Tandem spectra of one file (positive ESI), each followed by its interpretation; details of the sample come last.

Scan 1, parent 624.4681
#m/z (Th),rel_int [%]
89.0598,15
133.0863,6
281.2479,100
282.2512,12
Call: C32H66NO10+; most likely C32H62O10 as [M+NH4]+. No structure assigned. Estimated probability 0.99. tR 6.9 min.
Candidates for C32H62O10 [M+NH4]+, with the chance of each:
  CCCCCCC=CCCCCCCCC(=O)OCCOCCOCCOCCOCCOCCOCCOCCO (in silico): 18%
  none of these: 82%
Peak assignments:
  89.0598 = C4H9O2+
  133.0863 = C6H13O3+
  281.2479 = C18H33O2+

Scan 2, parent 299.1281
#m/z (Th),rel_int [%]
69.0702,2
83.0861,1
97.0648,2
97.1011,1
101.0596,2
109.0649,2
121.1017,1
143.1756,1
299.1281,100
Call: Ion formula probably C18H19O4+. Estimated probability 0.85. tR 5.8 min.
Peak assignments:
  69.0702 = C5H9+
  83.0861 = C6H11+
  97.0648 = C6H9O+
  97.1011 = C7H13+
  101.0596 = C5H9O2+
  109.0649 = C7H9O+
  121.1017 = C9H13+
  299.1281 = C18H19O4+ (precursor)

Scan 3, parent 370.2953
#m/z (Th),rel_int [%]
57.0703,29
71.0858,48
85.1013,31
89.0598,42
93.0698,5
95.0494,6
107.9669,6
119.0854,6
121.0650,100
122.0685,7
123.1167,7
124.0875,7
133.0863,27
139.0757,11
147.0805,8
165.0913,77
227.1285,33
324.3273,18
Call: C21H40NO4+; most likely C21H36O4 as [M+NH4]+. No structure assigned. Estimated probability 0.94. tR 6.3 min.
Candidates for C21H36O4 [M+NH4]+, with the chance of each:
  CCCCCCC(C)(C)c1ccc(OCCOCCOCCO)cc1: 30%
  none of these: 70%
Peak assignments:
  57.0703 = C4H9+
  71.0858 = C5H11+
  85.1013 = C6H13+
  93.0698 = C7H9+
  95.0494 = C6H7O+
  119.0854 = C9H11+
  121.0650 = C8H9O+
  123.1167 = C9H15+
  139.0757 = C8H11O2+
  147.0805 = C10H11O+
  165.0913 = C10H13O2+
  227.1285 = C12H19O4+

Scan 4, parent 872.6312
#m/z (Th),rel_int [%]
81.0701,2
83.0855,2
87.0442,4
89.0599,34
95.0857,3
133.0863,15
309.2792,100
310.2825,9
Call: C44H90NO15+; most likely C44H86O15 as [M+NH4]+. No structure assigned. Estimated probability 0.93. tR 7.4 min.
Candidates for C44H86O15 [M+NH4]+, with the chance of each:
  CCCCCCCCC=CCCCCCCCC(=O)OCCOCCOCCOCCOCCOCCOCCOCCOCCOCCOCCOCCOCCO (in silico): 20%
  none of these: 80%
Peak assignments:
  87.0442 = C4H7O2+
  89.0599 = C4H9O2+
  133.0863 = C6H13O3+
  309.2792 = C20H37O2+

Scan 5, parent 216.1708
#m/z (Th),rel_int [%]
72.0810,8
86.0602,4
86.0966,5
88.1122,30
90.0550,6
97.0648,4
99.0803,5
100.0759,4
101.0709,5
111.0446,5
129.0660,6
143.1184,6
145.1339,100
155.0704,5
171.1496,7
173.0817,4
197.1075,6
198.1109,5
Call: C10H22N3O2+; most likely C10H21N3O2 as [M+H]+. No structure assigned. Estimated probability 0.98. tR 1.2 min.
Peak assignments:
  72.0810 = C4H10N+
  86.0966 = C5H12N+
  88.1122 = C5H14N+
  90.0550 = C3H8NO2+
  99.0803 = C6H11O+
  101.0709 = C4H9N2O+
  111.0446 = C6H7O2+
  129.0660 = C5H9N2O2+ loss of C5H13N
  143.1184 = C7H15N2O+ loss of C3H7NO
  145.1339 = C7H17N2O+ loss of C3H5NO
  171.1496 = C9H19N2O+ loss of CH3NO

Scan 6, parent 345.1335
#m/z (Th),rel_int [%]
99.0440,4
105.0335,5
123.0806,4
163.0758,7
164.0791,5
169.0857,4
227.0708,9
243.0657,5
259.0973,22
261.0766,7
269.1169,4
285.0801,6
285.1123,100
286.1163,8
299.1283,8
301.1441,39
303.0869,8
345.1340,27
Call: C19H21O6+; most likely C19H20O6 as [M+H]+. No structure assigned. Estimated probability 0.90. tR 5.0 min.
Peak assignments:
  105.0335 = C7H5O+
  123.0806 = C8H11O+
  163.0758 = C10H11O2+
  169.0857 = C9H13O3+
  227.0708 = C14H11O3+
  243.0657 = C14H11O4+
  259.0973 = C15H15O4+ loss of C4H6O2
  261.0766 = C14H13O5+ loss of C5H8O
  285.1123 = C17H17O4+ loss of C2H4O2
  299.1283 = C18H19O4+ loss of CH2O2
  301.1441 = C18H21O4+ loss of CO2
  303.0869 = C16H15O6+ loss of C3H6
  345.1340 = C19H21O6+ (precursor)

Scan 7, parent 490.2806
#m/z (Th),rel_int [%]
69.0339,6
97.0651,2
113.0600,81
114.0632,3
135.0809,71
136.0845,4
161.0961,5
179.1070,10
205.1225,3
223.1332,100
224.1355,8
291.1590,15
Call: C27H40NO7+; most likely C27H36O7 as [M+NH4]+. No structure assigned. Estimated probability 0.96. tR 5.5 min.
Peak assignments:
  69.0339 = C4H5O+
  113.0600 = C6H9O2+
  135.0809 = C9H11O+
  161.0961 = C11H13O+
  179.1070 = C11H15O2+
  223.1332 = C13H19O3+
  291.1590 = C17H23O4+

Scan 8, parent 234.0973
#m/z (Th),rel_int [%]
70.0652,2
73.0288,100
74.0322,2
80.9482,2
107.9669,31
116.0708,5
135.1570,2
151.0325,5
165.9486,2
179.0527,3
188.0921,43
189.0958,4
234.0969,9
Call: The ion is C9H16NO6+. Class: Carboxylic acids and derivatives. Estimated probability 0.99. tR 8.2 min.
Candidates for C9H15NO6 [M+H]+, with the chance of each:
  2-[bis(2-formyloxyethyl)amino]ethyl formate, O=COCCN(CCOC=O)CCOC=O: 37%
  3-[bis(2-formyloxyethyl)amino]propanoic acid, O=COCCN(CCOC=O)CCC(=O)O: 5%
  3-[bis(2-carboxyethyl)amino]propanoic acid, O=C(O)CCN(CCC(=O)O)CCC(=O)O: 4%
  none of these: 54%
Peak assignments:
  73.0288 = C3H5O2+
  116.0708 = C5H10NO2+
  188.0921 = C8H14NO4+ loss of CH2O2
  234.0969 = C9H16NO6+ (precursor)

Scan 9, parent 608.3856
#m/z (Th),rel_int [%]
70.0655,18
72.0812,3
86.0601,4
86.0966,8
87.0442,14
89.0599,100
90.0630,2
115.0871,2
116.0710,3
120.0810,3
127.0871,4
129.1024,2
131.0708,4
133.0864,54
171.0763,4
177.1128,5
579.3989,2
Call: [M+NH4]+ of C26H54O14: HO-PEG13-OH, OCCOCCOCCOCCOCCOCCOCCOCCOCCOCCOCCOCCOCCO. Estimated probability 0.94. tR 2.9 min.
Candidates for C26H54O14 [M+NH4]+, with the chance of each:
  HO-PEG13-OH, OCCOCCOCCOCCOCCOCCOCCOCCOCCOCCOCCOCCOCCO: 94%
  none of these: 6%
Peak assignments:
  87.0442 = C4H7O2+
  89.0599 = C4H9O2+ from *CCOCCO
  133.0864 = C6H13O3+ from *CCOCCOCCO
  177.1128 = C8H17O4+ from *CCOCCOCCOCCO

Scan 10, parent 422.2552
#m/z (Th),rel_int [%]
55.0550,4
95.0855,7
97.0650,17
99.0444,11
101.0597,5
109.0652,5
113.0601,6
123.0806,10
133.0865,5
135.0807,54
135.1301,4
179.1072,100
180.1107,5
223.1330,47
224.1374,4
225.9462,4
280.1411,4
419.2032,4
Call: C23H36NO6+; most likely C23H32O6 as [M+NH4]+. No structure assigned. Estimated probability 0.95. tR 4.4 min.
Candidates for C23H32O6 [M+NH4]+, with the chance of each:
  CC(C)(c1ccc(OCCOCCO)cc1)c1ccc(OCCOCCO)cc1: 18%
  CC(C)(c1ccc(OCCO)cc1)c1ccc(OCCOCCOCCO)cc1 (in silico): 18%
  none of these: 64%
Peak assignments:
  55.0550 = C4H7+
  95.0855 = C7H11+
  97.0650 = C6H9O+
  99.0444 = C5H7O2+
  101.0597 = C5H9O2+
  109.0652 = C7H9O+
  113.0601 = C6H9O2+
  123.0806 = C8H11O+
  135.0807 = C9H11O+
  179.1072 = C11H15O2+
  223.1330 = C13H19O3+

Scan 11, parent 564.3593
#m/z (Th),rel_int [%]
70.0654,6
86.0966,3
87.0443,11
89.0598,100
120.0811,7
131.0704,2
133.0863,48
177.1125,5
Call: The ion is C24H54NO13+. Estimated probability 1.00. tR 2.8 min.
Peak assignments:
  87.0443 = C4H7O2+
  89.0598 = C4H9O2+
  133.0863 = C6H13O3+
  177.1125 = C8H17O4+

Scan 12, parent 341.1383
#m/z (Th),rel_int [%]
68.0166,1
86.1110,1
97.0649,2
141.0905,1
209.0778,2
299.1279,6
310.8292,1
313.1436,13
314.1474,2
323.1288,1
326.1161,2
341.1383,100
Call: The ion is C20H21O5+. Estimated probability 0.98. tR 4.8 min.
Peak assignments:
  97.0649 = C6H9O+
  141.0905 = C8H13O2+
  299.1279 = C18H19O4+ loss of C2H2O
  313.1436 = C19H21O4+ loss of CO
  323.1288 = C20H19O4+ loss of H2O
  326.1161 = C19H18O5+•
  341.1383 = C20H21O5+ (precursor)

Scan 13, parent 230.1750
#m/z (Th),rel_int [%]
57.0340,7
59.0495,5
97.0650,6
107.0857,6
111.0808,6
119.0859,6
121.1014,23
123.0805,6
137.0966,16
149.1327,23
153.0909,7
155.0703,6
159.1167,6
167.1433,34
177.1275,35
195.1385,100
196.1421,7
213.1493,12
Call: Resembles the [M+NH4]+ spectrum of 2-((1S)-1-Hydroxypentyl)-4-methoxy-2,3-dihydropyran-6-one (CCCCC(O)C1CC(OC)=CC(=O)O1, m/z 232.1543); the precursor differs by +CH2 -O. That gives C12H20O3 ([M+NH4]+). Treat the relationship as a lead only. tR 3.8 min.
Peak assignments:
  97.0650 = C6H9O+
  107.0857 = C8H11+
  111.0808 = C7H11O+
  119.0859 = C9H11+
  121.1014 = C9H13+
  123.0805 = C8H11O+
  137.0966 = C9H13O+ loss of C3H11NO2
  149.1327 = C11H17+ loss of CH7NO3
  167.1433 = C11H19O+ loss of CH5NO2
  177.1275 = C12H17O+ loss of 2 H2O + NH3
  195.1385 = C12H19O2+ loss of H2O + NH3
  213.1493 = C12H21O3+ loss of NH3

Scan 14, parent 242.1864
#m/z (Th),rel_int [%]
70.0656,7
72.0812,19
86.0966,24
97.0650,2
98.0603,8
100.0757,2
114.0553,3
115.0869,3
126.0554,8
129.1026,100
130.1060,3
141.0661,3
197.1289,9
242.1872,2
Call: The ion is C12H24N3O2+. Class: Carboxylic acids and derivatives. Estimated probability 0.98. tR 1.7 min.
Candidates, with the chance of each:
  isoleucyl-lysine, CCC(C)C(N)C(=O)NC(CCCCN)C(=O)O as [M+H-H2O]+: 9%
  3-(4-aminobutyl)-6-(2-methylpropyl)piperazine-2,5-dione, CC(C)CC1NC(=O)C(CCCCN)NC1=O as [M+H]+: 8%
  none of these: 83%
Peak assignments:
  70.0656 = C4H8N+
  72.0812 = C4H10N+
  86.0966 = C5H12N+
  98.0603 = C5H8NO+
  126.0554 = C6H8NO2+
  129.1026 = C6H13N2O+
  197.1289 = C10H17N2O2+ loss of C2H7N
  242.1872 = C12H24N3O2+ (precursor)

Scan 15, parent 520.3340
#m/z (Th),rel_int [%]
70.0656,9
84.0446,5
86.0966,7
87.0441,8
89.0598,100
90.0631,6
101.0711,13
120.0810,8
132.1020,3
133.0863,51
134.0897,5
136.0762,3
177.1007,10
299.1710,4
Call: The ion is C22H50NO12+. Estimated probability 0.98. tR 2.7 min.
Peak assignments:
  87.0441 = C4H7O2+
  89.0598 = C4H9O2+
  133.0863 = C6H13O3+
  299.1710 = C12H27O8+

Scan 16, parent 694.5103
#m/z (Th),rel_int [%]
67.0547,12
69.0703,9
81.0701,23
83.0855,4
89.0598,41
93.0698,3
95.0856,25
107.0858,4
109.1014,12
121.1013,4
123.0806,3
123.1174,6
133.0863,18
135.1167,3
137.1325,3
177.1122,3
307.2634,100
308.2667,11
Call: C36H72NO11+; most likely C36H68O11 as [M+NH4]+. No structure assigned. Estimated probability 0.91. tR 7.1 min.
Candidates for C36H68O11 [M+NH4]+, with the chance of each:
  CCCCCC=CCC=CCCCCCCCC(=O)OCCOCCOCCOCCOCCOCCOCCOCCOCCO (in silico): 22%
  none of these: 78%
Peak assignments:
  67.0547 = C5H7+
  69.0703 = C5H9+
  81.0701 = C6H9+
  83.0855 = C6H11+
  89.0598 = C4H9O2+
  95.0856 = C7H11+
  107.0858 = C8H11+
  109.1014 = C8H13+
  121.1013 = C9H13+
  123.1174 = C9H15+
  133.0863 = C6H13O3+
  307.2634 = C20H35O2+

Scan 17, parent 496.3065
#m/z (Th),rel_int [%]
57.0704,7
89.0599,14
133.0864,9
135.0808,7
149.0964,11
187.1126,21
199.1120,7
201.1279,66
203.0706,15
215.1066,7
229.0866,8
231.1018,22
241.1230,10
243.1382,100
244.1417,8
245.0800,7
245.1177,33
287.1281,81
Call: C30H42NO5+; most likely C30H38O5 as [M+NH4]+. No structure assigned. Estimated probability 0.94. tR 7.6 min.
Peak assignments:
  57.0704 = C4H9+
  135.0808 = C9H11O+
  149.0964 = C10H13O+
  187.1126 = C13H15O+
  199.1120 = C14H15O+
  201.1279 = C14H17O+
  203.0706 = C12H11O3+
  215.1066 = C14H15O2+
  229.0866 = C14H13O3+
  231.1018 = C14H15O3+
  241.1230 = C16H17O2+
  243.1382 = C16H19O2+
  245.1177 = C15H17O3+
  287.1281 = C17H19O4+

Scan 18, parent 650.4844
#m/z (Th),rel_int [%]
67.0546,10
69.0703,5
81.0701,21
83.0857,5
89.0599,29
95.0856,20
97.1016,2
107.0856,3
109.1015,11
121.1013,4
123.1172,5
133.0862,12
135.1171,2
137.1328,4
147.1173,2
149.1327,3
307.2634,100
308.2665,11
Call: C34H68NO10+; most likely C34H64O10 as [M+NH4]+. No structure assigned. Estimated probability 0.92. tR 7.1 min.
Candidates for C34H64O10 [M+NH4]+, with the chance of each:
  CCCCCC=CCC=CCCCCCCCC(=O)OCCOCCOCCOCCOCCOCCOCCOCCO (in silico): 19%
  none of these: 81%
Peak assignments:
  67.0546 = C5H7+
  69.0703 = C5H9+
  81.0701 = C6H9+
  83.0857 = C6H11+
  95.0856 = C7H11+
  109.1015 = C8H13+
  123.1172 = C9H15+
  307.2634 = C20H35O2+

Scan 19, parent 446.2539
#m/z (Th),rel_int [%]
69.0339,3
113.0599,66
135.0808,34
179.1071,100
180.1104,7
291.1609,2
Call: C25H36NO6+; most likely C25H32O6 as [M+NH4]+. No structure assigned. Class: Benzene and substituted derivatives. Estimated probability 0.98. tR 5.5 min.
Candidates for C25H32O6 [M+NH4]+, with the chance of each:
  C=C(C)C(=O)OCCOCCOc1ccc(C(C)(C)c2ccc(OCCO)cc2)cc1: 46%
  none of these: 54%
Peak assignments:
  113.0599 = C6H9O2+
  135.0808 = C9H11O+
  179.1071 = C11H15O2+

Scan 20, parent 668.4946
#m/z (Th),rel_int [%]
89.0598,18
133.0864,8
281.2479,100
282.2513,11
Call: C34H70NO11+; most likely C34H66O11 as [M+NH4]+. No structure assigned. Estimated probability 0.95. tR 6.9 min.
Peak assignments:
  89.0598 = C4H9O2+
  133.0864 = C6H13O3+
  281.2479 = C18H33O2+

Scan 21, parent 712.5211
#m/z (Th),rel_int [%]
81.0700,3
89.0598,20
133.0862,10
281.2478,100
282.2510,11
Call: C36H74NO12+; most likely C36H70O12 as [M+NH4]+. No structure assigned. Class: Fatty Acyls. Estimated probability 0.96. tR 6.9 min.
Candidates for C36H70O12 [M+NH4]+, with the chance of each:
  CCCCCCC(O)CC=CCCCCCCCC(=O)OCCOCCOCCOCCOCCOCCOCCOCCOCCO (in silico): 7%
  CCCCCCC=CCCCCCCCC(=O)OCCOCCOCCOCCOCCOCCOCCOCCOCCOCCO (in silico): 3%
  none of these: 90%
Peak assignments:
  89.0598 = C4H9O2+
  133.0862 = C6H13O3+
  281.2478 = C18H33O2+

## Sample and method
Organism or sample type: Homo sapiens
Instrument: Q Exactive
Preparation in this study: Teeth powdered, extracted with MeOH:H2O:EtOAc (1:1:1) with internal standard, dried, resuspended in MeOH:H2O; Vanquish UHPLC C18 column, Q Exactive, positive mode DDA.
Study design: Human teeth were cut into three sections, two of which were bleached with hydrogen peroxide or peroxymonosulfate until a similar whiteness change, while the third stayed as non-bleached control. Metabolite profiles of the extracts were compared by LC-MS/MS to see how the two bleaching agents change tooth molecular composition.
Material: tooth crown (enamel and dentin)
Treatment: peroxymonosulfate bleaching
Method: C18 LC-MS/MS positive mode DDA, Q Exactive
Data set: phase 3 300 human teeth samples
MassIVE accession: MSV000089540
